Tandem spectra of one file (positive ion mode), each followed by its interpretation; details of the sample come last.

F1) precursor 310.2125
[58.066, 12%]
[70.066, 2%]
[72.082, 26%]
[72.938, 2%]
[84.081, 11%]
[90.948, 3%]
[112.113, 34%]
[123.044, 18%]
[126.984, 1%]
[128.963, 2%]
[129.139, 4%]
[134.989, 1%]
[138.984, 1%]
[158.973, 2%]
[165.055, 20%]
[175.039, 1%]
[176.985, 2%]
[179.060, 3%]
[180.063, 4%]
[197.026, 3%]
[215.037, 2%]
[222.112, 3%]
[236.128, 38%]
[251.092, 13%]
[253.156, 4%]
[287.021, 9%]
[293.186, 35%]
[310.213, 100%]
Likely formula C16H27N3O3 ([M+H]+, ion C16H28N3O3+). Likely class: Phenols. Energy setting: 27.5.
Chance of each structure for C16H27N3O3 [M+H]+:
  NCCCNCCCCNC(=O)CCc1ccc(O)c(O)c1 44%
  none of these 56%
Annotated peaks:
  m/z 58.066 C3H8N+
  m/z 70.066 C4H8N+
  m/z 72.082 C4H10N+
  m/z 84.081 C5H10N+
  m/z 112.113 C7H14N+
  m/z 123.044 C7H7O2+
  m/z 129.139 C7H17N2+
  m/z 165.055 C9H9O3+
  m/z 222.112 C12H16NO3+ loss of C4H12N2
  m/z 236.128 C13H18NO3+ loss of C3H10N2
  m/z 253.156 C13H21N2O3+ loss of C3H7N
  m/z 293.186 C16H25N2O3+ loss of NH3
  m/z 310.213 C16H28N3O3+ precursor

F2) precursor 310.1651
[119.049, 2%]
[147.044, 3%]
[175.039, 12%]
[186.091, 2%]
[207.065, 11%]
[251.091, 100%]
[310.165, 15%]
[M]+ of C16H24NO5: Sinapine, COc1cc(C=CC(=O)OCC[N+](C)(C)C)cc(OC)c1O. Likely class: Cinnamic acids and derivatives. Energy setting: 27.5.
Chance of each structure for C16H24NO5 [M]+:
  Sinapine, COc1cc(C=CC(=O)OCC[N+](C)(C)C)cc(OC)c1O 94%
  none of these 6%
Annotated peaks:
  m/z 207.065 C11H11O4+ (piece *C(=O)C=Cc1cc(OC)c(O)c(OC)c1)
  m/z 251.091 C13H15O5+ (piece *CCOC(=O)C=Cc1cc(OC)c(O)c(OC)c1)
  m/z 310.165 C16H24NO5+ precursor

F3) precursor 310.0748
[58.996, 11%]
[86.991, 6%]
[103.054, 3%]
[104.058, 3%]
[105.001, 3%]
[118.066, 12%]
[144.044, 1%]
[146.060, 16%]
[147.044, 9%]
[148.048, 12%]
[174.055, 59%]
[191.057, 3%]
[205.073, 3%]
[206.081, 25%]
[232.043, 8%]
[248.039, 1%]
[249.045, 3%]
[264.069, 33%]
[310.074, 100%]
Likely formula C14H15NO5S ([M+H]+, ion C14H16NO5S+). Energy setting: 27.5.
Annotated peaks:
  m/z 58.996 C2H3S+
  m/z 86.991 C3H3OS+
  m/z 103.054 C8H7+
  m/z 105.001 C3H5O2S+
  m/z 118.066 C8H8N+
  m/z 146.060 C9H8NO+
  m/z 147.044 C9H7O2+
  m/z 174.055 C10H8NO2+
  m/z 206.081 C11H12NO3+
  m/z 232.043 C12H10NO2S+ loss of C2H6O3
  m/z 264.069 C13H14NO3S+ loss of CH2O2
  m/z 310.074 C14H16NO5S+ precursor

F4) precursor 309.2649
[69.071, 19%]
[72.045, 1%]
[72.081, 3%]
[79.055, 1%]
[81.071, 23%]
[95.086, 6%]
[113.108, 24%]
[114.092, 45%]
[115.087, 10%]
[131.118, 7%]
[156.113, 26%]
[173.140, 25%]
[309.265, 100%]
Likely formula C17H32N4O ([M+H]+, ion C17H33N4O+). Energy setting: 27.5.
Chance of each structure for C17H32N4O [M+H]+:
  CC(=O)NCCCCNC(=N)NCC=C(C)CCC=C(C)C (in silico) 11%
  CC(=O)NCCCCN(CC=C(C)CCC=C(C)C)C(=N)N (in silico) 5%
  none of these 84%
Annotated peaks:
  m/z 69.071 C5H9+
  m/z 72.081 C4H10N+
  m/z 81.071 C6H9+
  m/z 95.086 C7H11+
  m/z 113.108 C6H13N2+
  m/z 114.092 C6H12NO+
  m/z 115.087 C5H11N2O+
  m/z 131.118 C6H15N2O+
  m/z 156.113 C7H14N3O+
  m/z 173.140 C7H17N4O+
  m/z 309.265 C17H33N4O+ precursor

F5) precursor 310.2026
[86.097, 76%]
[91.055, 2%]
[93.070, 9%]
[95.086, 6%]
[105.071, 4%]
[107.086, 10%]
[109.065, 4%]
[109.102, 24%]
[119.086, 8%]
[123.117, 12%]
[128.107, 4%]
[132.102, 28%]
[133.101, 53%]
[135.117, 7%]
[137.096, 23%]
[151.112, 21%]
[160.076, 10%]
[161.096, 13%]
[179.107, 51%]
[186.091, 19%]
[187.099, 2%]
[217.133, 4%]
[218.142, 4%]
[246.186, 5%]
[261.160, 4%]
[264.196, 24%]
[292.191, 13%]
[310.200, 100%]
Level 3: related to the [M+H]+ ion of JA-L-Ile, CCC=CCC1C(=O)CCC1CC(=O)NC(C(=O)O)C(C)CC, with -CH2 (-14.0157 Da). (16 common, 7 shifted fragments) Likely C17H27NO4, observed as [M+H]+. The scaffold is a hypothesis. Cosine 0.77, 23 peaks. Energy setting: 27.5.
Annotated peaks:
  m/z 86.097 C5H12N+
  m/z 91.055 C7H7+
  m/z 93.070 C7H9+
  m/z 95.086 C7H11+
  m/z 105.071 C8H9+
  m/z 107.086 C8H11+
  m/z 109.065 C7H9O+
  m/z 109.102 C8H13+
  m/z 119.086 C9H11+
  m/z 123.117 C9H15+
  m/z 128.107 C7H14NO+
  m/z 132.102 C6H14NO2+
  m/z 133.101 C10H13+
  m/z 137.096 C9H13O+
  m/z 151.112 C10H15O+
  m/z 161.096 C11H13O+
  m/z 179.107 C11H15O2+
  m/z 246.186 C16H24NO+ loss of CH2O2 + H2O
  m/z 264.196 C16H26NO2+ loss of CH2O2
  m/z 292.191 C17H26NO3+ loss of H2O
  m/z 310.200 C17H28NO4+ precursor

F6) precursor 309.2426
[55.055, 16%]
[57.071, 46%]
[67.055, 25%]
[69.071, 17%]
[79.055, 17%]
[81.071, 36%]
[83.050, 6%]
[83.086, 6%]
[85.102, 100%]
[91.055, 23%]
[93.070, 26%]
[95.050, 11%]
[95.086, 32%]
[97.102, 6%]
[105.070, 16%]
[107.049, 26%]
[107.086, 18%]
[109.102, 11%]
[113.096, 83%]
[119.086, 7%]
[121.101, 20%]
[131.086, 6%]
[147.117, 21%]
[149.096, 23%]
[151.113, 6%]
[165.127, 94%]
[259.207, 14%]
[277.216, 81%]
The ion is C19H33O3+. Energy setting: 27.5.
Annotated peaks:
  m/z 55.055 C4H7+
  m/z 57.071 C4H9+
  m/z 67.055 C5H7+
  m/z 69.071 C5H9+
  m/z 79.055 C6H7+
  m/z 81.071 C6H9+
  m/z 83.050 C5H7O+
  m/z 83.086 C6H11+
  m/z 85.102 C6H13+
  m/z 91.055 C7H7+
  m/z 93.070 C7H9+
  m/z 95.050 C6H7O+
  m/z 95.086 C7H11+
  m/z 97.102 C7H13+
  m/z 105.070 C8H9+
  m/z 107.049 C7H7O+
  m/z 107.086 C8H11+
  m/z 109.102 C8H13+
  m/z 113.096 C7H13O+
  m/z 119.086 C9H11+
  m/z 121.101 C9H13+
  m/z 131.086 C10H11+
  m/z 147.117 C11H15+
  m/z 149.096 C10H13O+
  m/z 151.113 C10H15O+
  m/z 165.127 C11H17O+
  m/z 259.207 C18H27O+ loss of CH6O2
  m/z 277.216 C18H29O2+ loss of CH4O

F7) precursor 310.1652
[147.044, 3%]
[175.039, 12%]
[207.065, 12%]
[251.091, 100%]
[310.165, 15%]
[M]+ of C16H24NO5: Sinapine, COc1cc(C=CC(=O)OCC[N+](C)(C)C)cc(OC)c1O. Likely class: Cinnamic acids and derivatives. Energy setting: 27.5.
Chance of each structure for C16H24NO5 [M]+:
  Sinapine, COc1cc(C=CC(=O)OCC[N+](C)(C)C)cc(OC)c1O 94%
  none of these 6%
Annotated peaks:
  m/z 207.065 C11H11O4+ (piece *C(=O)C=Cc1cc(OC)c(O)c(OC)c1)
  m/z 251.091 C13H15O5+ (piece *CCOC(=O)C=Cc1cc(OC)c(O)c(OC)c1)
  m/z 310.165 C16H24NO5+ precursor

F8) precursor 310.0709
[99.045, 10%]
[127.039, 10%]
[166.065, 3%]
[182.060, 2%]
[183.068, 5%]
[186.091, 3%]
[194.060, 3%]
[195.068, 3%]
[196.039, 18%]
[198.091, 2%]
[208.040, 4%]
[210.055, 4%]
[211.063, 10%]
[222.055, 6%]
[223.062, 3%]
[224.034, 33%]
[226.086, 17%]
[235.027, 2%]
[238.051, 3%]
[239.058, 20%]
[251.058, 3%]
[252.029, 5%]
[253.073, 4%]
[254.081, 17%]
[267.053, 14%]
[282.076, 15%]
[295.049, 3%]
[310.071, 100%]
Likely formula C17H11NO5 ([M+H]+, ion C17H12NO5+). Energy setting: 27.5.
Chance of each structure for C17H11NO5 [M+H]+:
  COc1cc2c3c(cc4ccc(O)cc4c3c1O)NC(=O)C2=O 26%
  6,8-dimethoxy-[1]benzofuro[3,2-g]quinoline-5,11-dione, COc1cc(OC)c2c3c(oc2c1)C(=O)c1ncccc1C3=O 15%
  Aristoliukine B, COc1c(O)cc2c3c(cc4ccc(O)cc4c13)NC(=O)C2=O 6%
  none of these 53%
Annotated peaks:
  m/z 166.065 C12H8N+
  m/z 182.060 C12H8NO+
  m/z 183.068 C12H9NO+•
  m/z 194.060 C13H8NO+
  m/z 210.055 C13H8NO2+
  m/z 211.063 C13H9NO2+•
  m/z 222.055 C14H8NO2+ loss of C3H4O3
  m/z 226.086 C14H12NO2+ loss of C3O3
  m/z 238.051 C14H8NO3+ loss of C3H4O2
  m/z 239.058 C14H9NO3+•
  m/z 253.073 C15H11NO3+•
  m/z 254.081 C15H12NO3+ loss of C2O2
  m/z 267.053 C15H9NO4+•
  m/z 282.076 C16H12NO4+ loss of CO
  m/z 295.049 C16H9NO5+•
  m/z 310.071 C17H12NO5+ precursor

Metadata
Study organism: Selaginella moellendorffii
Mass spectrometer: Q Exactive
Dataset: Reference metabolome of Selaginella moellendorffii, several tissues, redundant spectra removed
